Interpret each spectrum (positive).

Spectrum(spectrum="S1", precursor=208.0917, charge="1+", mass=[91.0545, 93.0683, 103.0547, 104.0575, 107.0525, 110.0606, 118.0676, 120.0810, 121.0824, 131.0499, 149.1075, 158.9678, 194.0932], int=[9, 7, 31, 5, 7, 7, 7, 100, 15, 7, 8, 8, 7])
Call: Level 4: C10H13N3S | [M+H]+. It comes off at 20.0 min.
Peaks:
- 91.0545 = C7H7+
- 103.0547 = C8H7+
- 120.0810 = C8H10N+
- 149.1075 = C9H13N2+

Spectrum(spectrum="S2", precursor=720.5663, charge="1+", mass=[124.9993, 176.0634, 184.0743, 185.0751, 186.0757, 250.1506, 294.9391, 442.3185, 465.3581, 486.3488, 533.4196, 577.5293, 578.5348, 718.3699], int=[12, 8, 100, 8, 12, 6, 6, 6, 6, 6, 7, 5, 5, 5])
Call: [M+H]+ of PC 31:0, C39H78NO8P. It comes off at 32.0 min.
Peaks:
- 124.9993 = C2H6O4P+
- 186.0757 = C8H12NO4+
- 577.5293 = C34H74O4P+

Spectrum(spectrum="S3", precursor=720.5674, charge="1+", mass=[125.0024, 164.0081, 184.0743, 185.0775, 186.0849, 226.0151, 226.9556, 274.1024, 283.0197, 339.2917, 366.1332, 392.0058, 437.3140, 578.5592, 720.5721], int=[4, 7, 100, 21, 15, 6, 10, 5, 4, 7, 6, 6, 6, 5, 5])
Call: [M+H]+ of PC 31:0, C39H78NO8P. It comes off at 32.6 min.
Peaks:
- 339.2917 = C21H39O3+

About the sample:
Source: Pseudomonas aeruginosa
Acquired on: maXis
Preparation in this study: Bacterial cultures extracted and analysed by LC-MS/MS on a Bruker maXis qTOF.
This injection: genotype: wild type; strain: PAO1
Project: Paeruginosa PAO1 - PhzF2 metabolomics
Repository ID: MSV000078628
